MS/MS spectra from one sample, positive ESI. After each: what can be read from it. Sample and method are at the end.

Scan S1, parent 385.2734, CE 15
above 25% of base peak:
105.0704 [C8H9+] 117.0703 [C9H9+] 119.0858 [C9H11+] 128.0623 [C10H8+•] 129.0703 [C10H9+] 131.0859 [C10H11+] 133.1013 [C10H13+] 143.0857 [C11H11+] 145.1014 [C11H13+] 385.2740 [C25H37O3+ precursor]
below 25%:
103.0545 [C8H7+] 106.0748 107.0855 [C8H11+] 115.0540 [C9H7+] 116.0621 135.1162 [C10H15+] 141.0711 [C11H9+] 142.0789 147.1174 [C11H15+] 155.0865 [C12H11+] 157.1018 [C12H13+] 159.1173 [C12H15+] 167.0859 [C13H11+] 169.1039 171.1177 [C13H15+] 173.1335 [C13H17+] 183.1162 [C14H15+] 185.1326 [C14H17+]
Annotation: Precursor ion composition C25H37O3+; no structure assigned. RT = 81 s

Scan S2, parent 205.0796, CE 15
above 25% of base peak:
163.0327 [C8H7N2S+ (loss of C3H6)] 164.0408 [C8H8N2S+•]
below 25%:
104.0495 105.0537 106.0654 [C7H8N+ (loss of C4H5NS)] 107.0702 118.0536 119.0601 131.0609 [C8H7N2+ (loss of C3H6S)] 132.0672 133.0768 136.0215 [C7H6NS+ (loss of C4H7N)] 165.0388 165.0449 165.0694 166.0350 176.1061 177.1169 178.0753 178.1227 179.0851 181.1007 189.7739 192.1382 193.1484 205.0789 [C11H13N2S+ precursor]
Annotation: Likely formula C11H12N2S ([M+H]+, ion C11H13N2S+). Confidence 0.96. RT = 82 s.
Ranked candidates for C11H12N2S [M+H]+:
  6-methyl-2-prop-2-enylsulfanyl-1H-benzimidazole, C=CCSc1nc2ccc(C)cc2[nH]1 0.21
  4-methyl-2-prop-2-enylsulfanyl-1H-benzimidazole, C=CCSc1nc2c(C)cccc2[nH]1 0.04
  other 0.75

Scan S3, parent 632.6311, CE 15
above 25% of base peak:
264.2684 [C18H34N+] 265.2714
below 25%:
247.2049 250.2511 252.2687 [C17H34N+] 253.2728 263.2561 266.2734 282.2790 [C18H36NO+] 283.2816 313.2736 337.2731 339.2905 368.3890 614.6201 615.6197 632.6238 632.6367 [C42H82NO2+ precursor]
Annotation: ceramide; Cer 18:1;O2/24:0; C42H83NO3; [M+H-H2O]+. RT = 83 s

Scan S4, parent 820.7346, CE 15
above 25% of base peak:
523.4695 [C33H63O4+] 547.4720 [C35H63O4+] 549.4853 [C35H65O4+] 550.4894 551.5008 [C35H67O4+] 651.5306
below 25%:
109.1010 135.1176 [C10H15+] 337.2705 339.2852 339.2925 385.2725 [C25H37O3+] 521.4551 [C33H61O4+] 522.4582 524.4663 524.4769 548.4725 548.4842 552.5085 575.5013 [C37H67O4+] 576.5049 577.5178 [C37H69O4+] 578.5132 [C36H68NO4+] 578.5266 650.5178 652.5350 653.5480 820.7373 [C51H98NO6+ precursor]
Annotation: Level 3: TG 48:2 | C51H94O6 | [M+NH4]+. RT = 86 s

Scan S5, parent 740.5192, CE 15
above 25% of base peak:
313.2733 [C19H37O3+] 599.5007 [C39H67O4+ (loss of C2H8NO4P)] 600.5042 601.5156
below 25%:
105.0703 107.0855 109.1021 119.0861 121.1008 131.0864 133.1014 135.1186 184.0733 [C5H15NO4P+] 203.1787 269.2274 282.2780 306.2782 314.2763 330.2776 337.2737 361.2745 367.2845 598.4889 602.5194 603.5245 603.5380 [C39H71O4+ (loss of C2H4NO4P)] 740.5179 [C41H75NO8P+ precursor]
Annotation: The ion is C41H75NO8P+. Confidence 0.99. RT = 109 s

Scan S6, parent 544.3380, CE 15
above 25% of base peak:
184.0735 [C5H15NO4P+]
below 25%:
104.1074 125.0000 [C2H6O4P+] 166.0624 185.0766 526.3276 544.3380 [C28H51NO7P+ precursor]
Annotation: Likely formula C28H50NO7P ([M+H]+, ion C28H51NO7P+). Class: Glycerophospholipids. Confidence 0.97. RT = 113 s

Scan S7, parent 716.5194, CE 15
above 25% of base peak:
575.5015 [C37H67O4+ (loss of C2H8NO4P)] 576.5049 577.5138
below 25%:
109.1025 121.1028 184.0741 [C5H15NO4P+] 263.2323 306.2804 [C20H36NO+] 313.2692 313.2783 337.2726 574.4880 578.5158 578.5303
Annotation: The ion is C39H75NO8P+. Confidence 1.00. RT = 146 s

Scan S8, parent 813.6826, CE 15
above 25% of base peak:
184.0740 [C5H15NO4P+]
below 25%:
125.0005 [C2H6O4P+] 185.0771 186.0784 758.5654 813.6813 [C47H94N2O6P+ precursor]
Annotation: Level 3: SM 42:2;O2 | C47H93N2O6P | [M+H]+. RT = 157 s

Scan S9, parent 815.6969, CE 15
above 25% of base peak:
184.0738 [C5H15NO4P+]
below 25%:
125.0007 [C2H6O4P+] 185.0769 186.0789 758.5677 759.5732 815.6953 [C47H96N2O6P+ precursor]
Annotation: Lipid: SM 42:1;O2 (C47H95N2O6P, [M+H]+). RT = 158 s

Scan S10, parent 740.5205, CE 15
above 25% of base peak:
313.2728 [C19H37O3+] 599.5018 [C39H67O4+ (loss of C2H8NO4P)] 600.5032 601.5147
below 25%:
105.0695 109.1033 117.0719 119.0850 [C9H11+] 133.0999 161.1324 161.1396 184.0735 203.1779 301.0559 306.2787 314.2796 330.2734 331.2790 361.2736 598.4946 602.5067 602.5179 602.5339 603.5185 603.5353 [C39H71O4+ (loss of C2H4NO4P)] 682.4510 683.4590 740.5278 [C41H75NO8P+ precursor]
Annotation: [M+H]+ of PE 36:4, C41H74NO8P (rule-based lipid annotation). RT = 162 s

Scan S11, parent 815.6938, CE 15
above 25% of base peak:
184.0737 [C5H15NO4P+]
below 25%:
124.9989 185.0757 185.0805 186.0772 758.5639 815.6946 [C47H96N2O6P+ precursor]
Annotation: SM 42:1;O2, C47H95N2O6P, [M+H]+; sphingomyelin by its class-specific fragments. RT = 214 s

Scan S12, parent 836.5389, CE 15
above 25% of base peak:
651.5314 652.5355
below 25%:
117.0724 147.1129 184.0739 185.0768 221.0872 237.1599 283.0501 341.3050 342.3070 355.0739 356.0699 357.0636 357.0747 358.0679 367.2569 385.2735 575.5020 575.5144 576.5065 577.5053 592.2099 653.5279 [C39H74O5P+ (loss of C7H5NO5)] 653.5457 654.5457 654.5588 836.5408 [C46H79NO10P+ precursor]
Annotation: Lipid: PS 40:6 (C46H78NO10P, [M+H]+). RT = 237 s

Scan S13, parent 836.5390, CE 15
above 25% of base peak:
651.5295 652.5330
below 25%:
105.0719 148.0714 149.0650 184.0739 193.1215 221.0873 222.0826 266.9938 282.0537 283.0498 326.9858 341.2989 341.3093 343.0179 349.9378 355.0682 356.0704 357.0655 [C22H14O3P+] 358.0683 432.0954 565.5093 575.5034 [C37H67O4+] 650.5187 653.5114 653.5366 653.5474
Annotation: [M+H]+ of PS 40:6, C46H78NO10P (rule-based lipid annotation). Sum composition; the individual chains are not resolved. RT = 292 s

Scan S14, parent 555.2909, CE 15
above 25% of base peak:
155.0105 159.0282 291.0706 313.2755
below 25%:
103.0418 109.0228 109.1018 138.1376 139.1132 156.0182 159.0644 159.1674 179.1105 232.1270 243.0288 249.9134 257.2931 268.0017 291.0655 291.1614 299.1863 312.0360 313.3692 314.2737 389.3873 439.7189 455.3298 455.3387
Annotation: No annotation. RT = 385 s

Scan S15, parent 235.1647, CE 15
above 25% of base peak:
118.0869 [C5H12NO2+ (loss of C5H11NO2)]
below 25%:
117.9869 119.0830 119.0899 120.0915 126.0550 132.1083
Annotation: The ion is C10H23N2O4+. Confidence 0.98. RT = 438 s

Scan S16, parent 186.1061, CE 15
above 25% of base peak:
127.0328 [C5H7N2S+ (loss of C3H9N)]
below 25%:
100.0227 [C4H6NS+ (loss of C4H10N2)] 100.0359 101.0231 110.0054 112.0532 116.1073 117.0581 121.0837 121.9050 124.1141 126.0184 127.1562 128.0356 129.0306 130.0892 133.1416 150.0914 153.8985 154.0531 156.8873 168.8478 168.9540 170.0572 170.0797 170.9044 179.9573 186.1083 [C8H16N3S+ precursor]
Annotation: The ion is C8H16N3S+. May be an in-source fragment. Confidence 0.90. RT = 542 s

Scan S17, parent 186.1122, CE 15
above 25% of base peak:
126.0920 [C7H12NO+ (loss of C2H4O2)] 186.1133 [C9H16NO3+ precursor]
below 25%:
100.0216 100.0780 100.8716 105.0717 112.0729 122.1008 124.1192 127.0337 132.0619 142.1246 144.1143 144.1826 149.0437 150.0369 152.0874 153.0512 167.0860 168.1000 168.1038 169.1163
Annotation: The ion is C9H16NO3+. Confidence 0.93. RT = 559 s

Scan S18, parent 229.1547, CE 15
above 25% of base peak:
142.0861 [C7H12NO2+ (loss of C4H9NO)] 229.1550 [C11H21N2O3+ precursor]
below 25%:
100.0773 114.0552 [C5H8NO2+ (loss of C6H13NO)] 114.0925 [C6H12NO+ (loss of C5H9NO2)] 115.0946 122.0729 124.0763 126.0924 128.0609 128.1087 128.8528 140.8404 142.0232 143.0895 144.0915 153.0539 184.0755 186.1114 187.1216 188.1174 194.1207 196.0986 208.0728 208.9835 210.0955 214.1394 214.2175
Annotation: The ion is C11H21N2O3+. Confidence 0.99. RT = 610 s.
Ranked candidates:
  Tmap, CC(C(=O)N1CCCC1C(=O)[O-])[N+](C)(C)C as [M]+ 0.41
  C[N+](C)(C)CCC(=O)N1CCCC1C(=O)O as [M]+ (in silico) 0.03
  other 0.56

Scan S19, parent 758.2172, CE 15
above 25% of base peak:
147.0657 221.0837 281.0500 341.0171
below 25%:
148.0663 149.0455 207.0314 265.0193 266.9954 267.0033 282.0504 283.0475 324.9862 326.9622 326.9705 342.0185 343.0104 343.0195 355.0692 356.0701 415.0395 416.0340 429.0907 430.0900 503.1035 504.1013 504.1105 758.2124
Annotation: Not annotated. RT = 675 s

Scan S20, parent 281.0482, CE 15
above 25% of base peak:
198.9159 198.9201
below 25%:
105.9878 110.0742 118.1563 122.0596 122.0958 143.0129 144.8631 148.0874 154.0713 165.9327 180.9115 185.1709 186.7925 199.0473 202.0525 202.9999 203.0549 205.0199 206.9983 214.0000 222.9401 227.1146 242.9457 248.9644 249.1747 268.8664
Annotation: Not annotated. RT = 748 s

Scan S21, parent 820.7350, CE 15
above 25% of base peak:
547.4676 549.4903 [C35H65O4+] 551.4992
below 25%:
121.1043 282.2808 [C18H36NO+] 283.7423 367.4155 521.4415 [C32H59NO4+•] 521.4592 [C33H61O4+] 522.4567 523.4769 524.3353 524.4674 [C32H62NO4+] 530.3448 535.4719 [C34H63O4+] 537.4880 [C34H65O4+] 549.4737 [C34H63NO4+•] 550.4778 550.4937 551.4831 561.4792 562.4885 563.5117 575.5005 [C37H67O4+] 577.5146 640.3237 651.3279 715.5684
Annotation: triacylglycerol; TG 48:2; C51H94O6; [M+NH4]+. RT = 943 s

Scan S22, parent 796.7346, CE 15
above 25% of base peak:
523.4735 [C33H63O4+] 524.4744 537.4785 551.5019 [C35H67O4+] 552.5049
below 25%:
109.0997 111.1159 [C8H15+] 127.0630 180.0288 376.3146 495.4369 496.4417 507.4371 509.4456 510.4602 522.4566 523.4579 524.4581 525.4734 537.4942 538.4854 [C33H64NO4+] 549.4894 551.4892 552.4855 566.5159 [C35H68NO4+] 579.5281 580.5490 796.7336 [C49H98NO6+ precursor]
Annotation: The ion is C49H98NO6+. Class: Glycerolipids. Confidence 0.97. RT = 951 s

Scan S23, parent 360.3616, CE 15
above 25% of base peak:
268.2986 [C18H38N+ (loss of C7H8)] 360.3623 [C25H46N+ precursor]
below 25%:
107.0867 119.0859 [C9H11+] 124.0966 159.0846 163.0719 176.1163 179.1481 202.1346 204.1412 206.1550 239.8997 245.2262 269.3032 274.1477 288.2687 298.1246 314.9316 318.7830 326.9630 342.0199 343.0888 343.1653 344.0165
Annotation: Cetalkonium, CCCCCCCCCCCCCCCC[N+](C)(C)Cc1ccccc1 or a close isomer (C25H46N, [M]+). Class: Benzene and substituted derivatives. Confidence 0.93. RT = 1233 s.
Ranked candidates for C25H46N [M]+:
  Cetalkonium, CCCCCCCCCCCCCCCC[N+](C)(C)Cc1ccccc1 0.43
  other 0.57

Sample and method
Mass spectrometer: Waters SYNAPT G2-S
